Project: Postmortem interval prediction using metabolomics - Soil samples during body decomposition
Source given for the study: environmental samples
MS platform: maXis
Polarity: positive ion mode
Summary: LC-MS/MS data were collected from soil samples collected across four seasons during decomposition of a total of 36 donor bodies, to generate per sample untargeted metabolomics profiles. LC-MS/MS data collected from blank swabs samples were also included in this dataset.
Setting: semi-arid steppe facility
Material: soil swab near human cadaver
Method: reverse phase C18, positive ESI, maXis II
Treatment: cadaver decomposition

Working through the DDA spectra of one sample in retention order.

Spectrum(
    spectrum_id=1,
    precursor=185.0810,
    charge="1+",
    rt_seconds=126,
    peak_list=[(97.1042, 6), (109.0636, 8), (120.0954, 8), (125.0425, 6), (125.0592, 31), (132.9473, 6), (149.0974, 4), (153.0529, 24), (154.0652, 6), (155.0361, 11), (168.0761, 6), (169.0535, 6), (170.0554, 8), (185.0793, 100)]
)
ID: Likely formula C9H12O4 ([M+H]+, ion C9H13O4+).
Chance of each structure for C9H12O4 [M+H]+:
- ubiquinol-0, COc1c(O)cc(C)c(O)c1OC (0.14)
- 3,4,5-Trimethoxyphenol, COc1cc(O)cc(OC)c1OC (0.09)
- 2,4-dimethoxy-6-methylbenzene-1,3-diol, COc1cc(C)c(O)c(OC)c1O (0.07)
- 3,4-dimethoxy-5-methylbenzene-1,2-diol, COc1c(C)cc(O)c(O)c1OC (0.05)
- other (0.65)
Peak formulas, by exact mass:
- m/z 109.0636 C7H9O+ loss of C2H4O3
- m/z 125.0592 C7H9O2+ loss of C2H4O2
- m/z 153.0529 C8H9O3+ loss of CH4O
- m/z 185.0793 C9H13O4+ precursor

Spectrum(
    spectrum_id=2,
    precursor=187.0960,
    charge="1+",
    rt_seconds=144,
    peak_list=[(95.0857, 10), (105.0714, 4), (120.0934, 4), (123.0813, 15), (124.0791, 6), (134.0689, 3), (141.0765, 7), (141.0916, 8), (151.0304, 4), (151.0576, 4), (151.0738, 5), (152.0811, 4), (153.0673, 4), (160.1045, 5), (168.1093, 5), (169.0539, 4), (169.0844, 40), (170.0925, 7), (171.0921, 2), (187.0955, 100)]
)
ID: Likely formula C9H14O4 ([M+H]+, ion C9H15O4+).
Peak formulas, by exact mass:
- m/z 95.0857 C7H11+ loss of C2H4O4
- m/z 105.0714 C8H9+ loss of CH6O4
- m/z 123.0813 C8H11O+ loss of CH2O2 + H2O
- m/z 141.0916 C8H13O2+ loss of CH2O2
- m/z 151.0738 C9H11O2+ loss of 2 H2O
- m/z 169.0844 C9H13O3+ loss of H2O
- m/z 187.0955 C9H15O4+ precursor

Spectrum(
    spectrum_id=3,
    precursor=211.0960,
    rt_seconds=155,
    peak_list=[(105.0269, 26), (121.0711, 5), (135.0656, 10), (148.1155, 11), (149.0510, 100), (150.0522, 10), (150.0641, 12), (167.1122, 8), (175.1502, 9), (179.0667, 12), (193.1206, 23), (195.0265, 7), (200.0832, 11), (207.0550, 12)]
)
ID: Unknown.

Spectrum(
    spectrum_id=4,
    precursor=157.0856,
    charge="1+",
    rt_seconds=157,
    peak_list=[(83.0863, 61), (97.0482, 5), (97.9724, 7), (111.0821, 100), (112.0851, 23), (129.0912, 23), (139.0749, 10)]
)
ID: Ion formula C8H13O3+; adduct and structure open.
Peak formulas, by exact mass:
- m/z 83.0863 C6H11+ loss of C2H2O3
- m/z 111.0821 C7H11O+ loss of CH2O2
- m/z 129.0912 C7H13O2+ loss of CO
- m/z 139.0749 C8H11O2+ loss of H2O

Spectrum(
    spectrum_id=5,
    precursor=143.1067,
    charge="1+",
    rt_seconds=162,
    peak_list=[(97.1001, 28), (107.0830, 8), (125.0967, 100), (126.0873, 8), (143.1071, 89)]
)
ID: Likely formula C8H14O2 ([M+H]+, ion C8H15O2+). Likely class: Lactones.
Chance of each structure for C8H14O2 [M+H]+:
- CCCC1CCCC(=O)O1 (0.21)
- gamma-Octanolactone, CCCCC1CCC(=O)O1 (0.12)
- other (0.67)
Peak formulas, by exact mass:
- m/z 97.1001 C7H13+ loss of CH2O2
- m/z 125.0967 C8H13O+ loss of H2O
- m/z 143.1071 C8H15O2+ precursor
